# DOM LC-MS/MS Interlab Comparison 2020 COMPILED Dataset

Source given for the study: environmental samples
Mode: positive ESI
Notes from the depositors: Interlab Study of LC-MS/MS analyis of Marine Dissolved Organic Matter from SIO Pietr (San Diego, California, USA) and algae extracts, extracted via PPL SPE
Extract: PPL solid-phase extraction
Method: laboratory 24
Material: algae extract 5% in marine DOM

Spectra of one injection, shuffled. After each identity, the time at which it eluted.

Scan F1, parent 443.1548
137.060=55.67% <C8H9O2+> / 203.070=58.62% <C12H11O3+> / 213.091=63.11% <C14H13O2+> / 231.102=62.79% <C14H15O3+> / 245.081=54.33% <C14H13O4+> /
257.117=56.95% <C16H17O3+> / 259.098=83.34% <C15H15O4+> / 273.076=54.33% / 273.112=87.74% <C16H17O4+> / 287.091=73.57% /
301.107=81.38% <C17H17O5+> / 319.117=95.15% / 329.102=75.61% <C18H17O6+> / 337.127=57.84% / 347.113=88.98% <C18H19O7+> /
361.128=72.92% <C19H21O7+> / 365.122=68.20% / 375.106=83.80% / 379.138=78.03% / 393.116=85.25% /
407.133=100.00% <C20H23O9+> / 407.169=67.08%
Annotation: Likely formula C20H26O11 ([M+H]+, ion C20H27O11+). Retention time: 12.6 min.

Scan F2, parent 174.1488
67.054=8.81% <C5H7+> / 69.070=27.59% <C5H9+> / 81.070=20.08% <C6H9+> / 86.060=6.38% <C4H8NO+> / 93.070=15.78% <C7H9+> /
95.086=16.09% <C7H11+> / 97.065=17.96% <C6H9O+> / 97.101=30.86% <C7H13+> / 100.076=9.93% <C5H10NO+> / 110.105=10.03% /
111.117=20.32% <C8H15+> / 114.063=6.81% / 114.091=6.00% <C6H12NO+> / 121.101=48.75% <C9H13+> / 128.079=8.19% /
139.075=6.46% / 139.112=100.00% <C9H15O+> / 146.060=9.30% / 156.139=27.47% <C9H18NO+> / 157.086=8.16% /
157.123=13.56% <C9H17O2+> / 174.149=9.27% <precursor>
Annotation: Level 3: related to the [M+H]+ ion of Allyl hexanoate, C=CCOC(=O)CCCCC, with +H3N (+17.0265 Da). Ion formula C9H20NO2+. The scaffold is a hypothesis. Retention time: 11.3 min.

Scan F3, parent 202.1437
95.049=3.48% <C6H7O+> / 107.086=16.43% <C8H11+> / 109.065=6.98% <C7H9O+> / 111.044=9.67% <C6H7O2+> / 121.101=11.40% /
123.117=2.14% / 139.075=2.00% <C8H11O2+> / 139.112=12.90% / 149.096=21.46% <C10H13O+> / 152.079=2.25% /
153.055=5.90% / 167.070=4.14% / 167.107=100.00% <C10H15O2+> / 171.065=5.98% / 185.081=16.71% /
185.117=23.28% <C10H17O3+> / 188.001=5.30%
Annotation: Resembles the [M+NH4]+ spectrum of gamma-Decalactone (CCCCCCC1CCC(=O)O1, m/z 188.1645); the precursor differs by +O -H2. Likely C10H16O3, observed as [M+NH4]+. The scaffold is a hypothesis. Retention time: 11.9 min.

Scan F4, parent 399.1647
109.065=13.73% <C7H9O+> / 111.044=26.59% <C6H7O2+> / 121.065=14.28% <C8H9O+> / 137.060=35.35% <C8H9O2+> / 149.060=20.74% <C9H9O2+> /
153.055=13.93% <C8H9O3+> / 155.070=83.40% <C8H11O3+> / 167.070=38.18% <C9H11O3+> / 195.065=58.40% <C10H11O4+> / 213.076=47.90% <C10H13O5+> /
227.091=30.69% <C11H15O5+> / 245.102=100.00% <C11H17O6+> / 275.128=15.01% <C16H19O4+> / 289.107=18.15% <C16H17O5+> / 303.123=21.22% <C17H19O5+> /
321.097=14.90% <C16H17O7+> / 331.118=13.28% <C18H19O6+> / 335.149=15.33% <C18H23O6+> / 349.128=14.01% <C18H21O7+> / 363.145=17.42% <C19H23O7+> /
367.139=13.33% <C18H23O8+> / 381.154=17.36% <C19H25O8+>
Annotation: Likely formula C19H26O9 ([M+H]+, ion C19H27O9+). Retention time: 13.5 min.

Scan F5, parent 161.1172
55.018=2.83% <C3H3O+> / 55.055=17.70% <C4H7+> / 59.049=2.73% <C3H7O+> / 67.054=3.05% <C5H7+> / 69.070=17.90% <C5H9+> /
83.086=100.00% <C6H11+> / 87.044=2.84% / 93.070=6.45% <C7H9+> / 101.060=11.88% / 105.070=2.25% /
111.080=39.70% <C7H11O+> / 129.055=11.20% / 129.091=18.15% / 133.065=4.76% / 133.101=2.64% /
143.107=5.64% <C8H15O2+>
Annotation: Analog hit: Suberic acid | O=C(O)CCCCCCC(=O)O | [M+H-H2O]+ | delta +4.0313 | +H4. Ion formula C8H17O3+. The link is tentative. Retention time: 12.8 min.

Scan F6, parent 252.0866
121.065=3.30% <C8H9O+> / 150.091=1.23% / 176.071=1.23% / 178.050=1.19% / 178.086=1.87% /
192.065=3.31% <C10H10NO3+> / 192.102=2.53% / 202.050=1.67% / 206.081=1.18% / 206.117=2.66% /
208.097=1.39% / 216.065=1.22% / 220.060=4.37% <C11H10NO4+> / 220.097=7.22% / 224.092=1.31% /
234.076=53.66% <C12H12NO4+> / 234.112=5.08% / 234.149=1.64% / 252.087=100.00% <precursor>
Annotation: Ion formula C12H14NO5+; adduct and structure open. Retention time: 11.7 min.

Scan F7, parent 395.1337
227.106=37.08% <C15H15O2+> / 243.102=41.41% <C15H15O3+> / 257.117=35.86% <C16H17O3+> / 271.096=41.38% <C16H15O4+> / 271.133=36.99% <C17H19O3+> /
285.112=50.29% <C17H17O4+> / 285.149=35.64% / 289.107=41.55% <C16H17O5+> / 299.091=40.11% <C17H15O5+> / 303.122=44.02% <C17H19O5+> /
313.108=38.50% <C18H17O5+> / 313.143=50.24% / 317.101=47.34% <C17H17O6+> / 317.136=35.84% / 331.117=87.30% <C18H19O6+> /
331.153=62.70% / 349.127=73.83% <C18H21O7+> / 359.112=60.84% <C19H19O7+> / 359.148=68.95% / 377.123=100.00% <C19H21O8+> /
377.160=66.36% / 395.136=66.16% <precursor>
Annotation: Ion formula C19H23O9+; adduct and structure open. Retention time: 12.4 min.

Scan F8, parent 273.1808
81.070=6.09% <C6H9+> / 101.060=21.35% <C5H9O2+> / 109.065=24.34% <C7H9O+> / 111.044=28.71% <C6H7O2+> / 114.091=91.70% <C6H12NO+> /
121.101=16.11% <C9H13+> / 123.080=11.76% <C8H11O+> / 127.075=32.93% <C7H11O2+> / 139.112=25.95% <C9H15O+> / 149.096=6.05% <C10H13O+> /
157.122=6.71% <C9H17O2+> / 167.107=18.84% <C10H15O2+> / 169.086=100.00% <C9H13O3+> / 181.086=5.91% <C10H13O3+> / 185.117=10.60% <C10H17O3+> /
195.066=6.70% / 209.118=6.63% <C12H17O3+> / 224.128=10.24% <C12H18NO3+> / 227.107=8.03% / 227.128=18.31% <C12H19O4+> /
241.155=32.13% <C12H21N2O3+> / 273.182=31.08% <precursor>
Annotation: Likely formula C13H24N2O4 ([M+H]+, ion C13H25N2O4+). Retention time: 10.7 min.

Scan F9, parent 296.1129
190.050=3.17% <C10H8NO3+> / 190.086=9.57% <C11H12NO2+> / 200.071=3.92% <C12H10NO2+> / 204.065=2.64% <C11H10NO3+> / 204.102=3.19% <C12H14NO2+> /
208.097=2.82% <C11H14NO3+> / 218.081=21.03% <C12H12NO3+> / 222.112=3.84% <C12H16NO3+> / 222.149=2.53% / 232.096=10.14% <C13H14NO3+> /
234.112=2.73% <C13H16NO3+> / 236.091=7.57% <C12H14NO4+> / 236.128=2.99% / 246.076=12.30% <C13H12NO4+> / 246.113=3.04% /
250.106=7.47% / 250.144=2.83% / 264.087=32.20% <C13H14NO5+> / 264.122=4.87% / 278.102=38.89% <C14H16NO5+> /
278.138=10.95% / 296.113=100.00% <precursor>
Annotation: Ion formula C14H18NO6+; adduct and structure open. Retention time: 11.6 min.

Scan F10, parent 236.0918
148.076=1.59% / 159.065=4.29% <C7H11O4+> / 176.071=2.66% <C10H10NO2+> / 180.066=1.48% / 190.086=2.62% <C11H12NO2+> /
192.066=10.21% <C10H10NO3+> / 192.102=2.46% / 200.071=3.38% <C12H10NO2+> / 204.066=1.93% / 204.102=1.50% /
204.138=2.02% / 208.097=1.74% / 216.813=1.54% / 218.045=2.27% / 218.081=63.43% <C12H12NO3+> /
218.116=2.17% / 218.154=1.84% / 236.092=100.00% <precursor>
Annotation: Ion formula C12H14NO4+; adduct and structure open. May be an in-source fragment. Retention time: 11.2 min.

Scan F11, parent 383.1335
189.091=34.59% <C12H13O2+> / 203.107=34.03% <C13H15O2+> / 227.107=33.98% <C15H15O2+> / 229.123=35.86% <C15H17O2+> / 259.097=53.41% <C15H15O4+> /
273.112=65.88% <C16H17O4+> / 277.106=45.65% <C15H17O5+> / 287.090=36.67% / 291.087=36.10% <C15H15O6+> / 291.121=35.41% /
301.107=61.37% <C17H17O5+> / 301.142=36.82% / 305.100=47.53% / 305.151=44.83% / 319.080=35.19% /
319.117=100.00% <C17H19O6+> / 337.127=67.95% / 347.112=86.20% / 365.086=37.98% / 365.121=91.30% /
365.169=56.18% / 383.132=37.66% <precursor>
Annotation: Likely formula C18H22O9 ([M+H]+, ion C18H23O9+). Retention time: 10.8 min.

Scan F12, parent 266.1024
84.081=1.00% <C5H10N+> / 115.075=2.71% <C6H11O2+> / 133.101=0.78% <C10H13+> / 178.087=0.79% <C10H12NO2+> / 188.071=1.39% <C11H10NO2+> /
192.066=1.17% <C10H10NO3+> / 192.102=5.24% <C11H14NO2+> / 206.081=3.59% <C11H12NO3+> / 206.118=1.26% / 216.065=0.82% <C12H10NO3+> /
220.096=1.88% <C12H14NO3+> / 220.133=0.97% / 230.101=0.80% / 234.076=4.86% <C12H12NO4+> / 234.113=1.44% /
238.144=1.82% / 248.056=1.24% / 248.092=4.71% <C13H14NO4+> / 248.111=3.03% / 248.128=2.75% /
248.165=0.84% / 266.102=100.00% <precursor>
Annotation: Ion formula C13H16NO5+; adduct and structure open. Retention time: 12.1 min.

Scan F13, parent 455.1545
239.107=43.81% <C16H15O2+> / 255.101=36.90% <C16H15O3+> / 257.117=38.17% <C16H17O3+> / 285.112=43.45% <C17H17O4+> / 299.091=45.87% /
313.108=72.35% <C18H17O5+> / 341.102=36.26% <C19H17O6+> / 345.133=46.35% <C19H21O6+> / 359.113=49.55% <C19H19O7+> / 373.091=36.58% /
373.128=72.76% <C20H21O7+> / 377.124=41.75% <C19H21O8+> / 387.108=41.57% <C20H19O8+> / 391.102=40.14% <C19H19O9+> / 391.139=70.44% <C20H23O8+> /
401.123=42.34% <C21H21O8+> / 405.120=37.28% / 409.113=38.33% <C19H21O10+> / 409.149=36.24% <C20H25O9+> / 419.134=87.13% <C21H23O9+> /
419.170=37.78% / 437.146=100.00% <C21H25O10+>
Annotation: Likely formula C21H26O11 ([M+H]+, ion C21H27O11+). Retention time: 11.4 min.

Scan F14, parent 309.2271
59.049=100.00% <C3H7O+> / 117.091=47.56% <C6H13O2+> / 133.101=6.71% <C10H13+> / 157.101=6.32% <C12H13+> / 159.117=6.11% <C12H15+> /
161.096=6.19% <C11H13O+> / 175.076=6.10% / 175.112=6.53% / 175.133=11.19% <C9H19O3+> / 189.091=10.04% /
203.107=12.10% / 217.086=8.26% / 217.122=11.61% / 231.102=13.98% / 245.117=15.70% /
249.112=11.19% / 263.128=16.80% / 273.112=9.91% / 277.107=7.01% / 291.122=20.67% /
291.158=6.71% / 309.227=7.05% <precursor>
Annotation: Likely formula C15H32O6 ([M+H]+, ion C15H33O6+). Class: Organooxygen compounds. Retention time: 13.4 min.
Chance of each structure for C15H32O6 [M+H]+: PPG (5), CC(O)COC(C)COC(C)COC(C)COC(C)CO 0.30; CC(O)COC(C)COCC(C)OCC(C)OCC(C)O 0.17; something else 0.53

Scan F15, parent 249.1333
59.049=25.71% <C3H7O+> / 83.049=16.16% <C5H7O+> / 111.044=91.02% <C6H7O2+> / 115.075=73.49% <C6H11O2+> / 129.055=56.54% <C6H9O3+> /
137.060=17.69% <C8H9O2+> / 143.070=51.32% <C7H11O3+> / 147.080=16.65% <C10H11O+> / 155.070=43.29% <C8H11O3+> / 157.101=18.81% /
161.081=100.00% <C7H13O4+> / 161.096=44.56% / 173.081=41.99% <C8H13O4+> / 175.076=27.61% / 187.097=75.68% <C9H15O4+> /
189.055=18.57% / 189.091=44.17% / 203.071=22.72% / 203.107=42.55% / 217.107=79.98% <C10H17O5+> /
231.065=26.86% / 231.102=31.54%
Annotation: Likely formula C11H20O6 ([M+H]+, ion C11H21O6+). Retention time: 12.4 min.

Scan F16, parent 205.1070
67.054=4.10% <C5H7+> / 85.065=18.92% <C5H9O+> / 87.044=100.00% <C4H7O2+> / 95.049=8.81% <C6H7O+> / 105.034=3.38% /
109.065=3.32% / 113.060=8.18% <C6H9O2+> / 123.044=48.97% <C7H7O2+> / 127.075=53.52% <C7H11O2+> / 131.086=4.08% /
141.055=7.04% <C7H9O3+> / 145.101=4.41% / 149.024=11.38% / 155.070=23.18% <C8H11O3+> / 155.107=4.54% /
159.065=6.59% <C7H11O4+> / 159.081=4.08% / 159.117=4.21% / 173.081=41.21% <C8H13O4+> / 177.091=3.73% /
187.097=8.59% <C9H15O4+> / 188.100=3.24%
Annotation: Likely formula C9H16O5 ([M+H]+, ion C9H17O5+). Retention time: 11.5 min.

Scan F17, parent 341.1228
173.096=33.72% <C12H13O+> / 177.091=29.61% <C11H13O2+> / 189.091=37.52% <C12H13O2+> / 203.071=30.30% <C12H11O3+> / 203.107=38.18% <C13H15O2+> /
217.086=59.08% <C13H13O3+> / 231.102=45.31% <C14H15O3+> / 235.097=47.85% <C13H15O4+> / 245.081=30.88% <C14H13O4+> / 249.112=51.22% <C14H17O4+> /
259.097=35.35% <C15H15O4+> / 263.091=55.62% <C14H15O5+> / 277.107=74.27% <C15H17O5+> / 277.144=37.11% / 281.102=36.16% <C14H17O6+> /
291.086=30.35% <C15H15O6+> / 295.117=75.39% <C15H19O6+> / 305.102=56.64% <C16H17O6+> / 305.138=38.79% / 323.112=100.00% <C16H19O7+> /
323.146=36.57% / 341.122=44.31% <precursor>
Annotation: Likely formula C16H20O8 ([M+H]+, ion C16H21O8+). Retention time: 11.9 min.

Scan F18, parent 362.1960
91.054=22.50% <C7H7+> / 107.086=5.65% <C8H11+> / 117.070=6.08% <C9H9+> / 120.081=5.96% <C8H10N+> / 129.070=9.56% <C10H9+> /
131.086=14.50% <C10H11+> / 135.080=7.19% <C9H11O+> / 141.070=7.03% <C11H9+> / 150.091=9.80% <C9H12NO+> / 151.112=6.77% <C10H15O+> /
155.086=5.73% <C12H11+> / 158.096=8.88% <C11H12N+> / 159.080=11.91% <C11H11O+> / 195.102=6.03% <C11H15O3+> / 223.148=12.29% <C17H19+> /
251.143=11.07% <C18H19O+> / 268.170=21.81% <C18H22NO+> / 269.154=11.34% <C18H21O2+> / 286.181=6.44% <C18H24NO2+> / 344.149=6.69% /
344.186=30.69% <C20H26NO4+> / 362.196=100.00% <precursor>
Annotation: Ion formula C20H28NO5+; adduct and structure open. Retention time: 12.9 min.
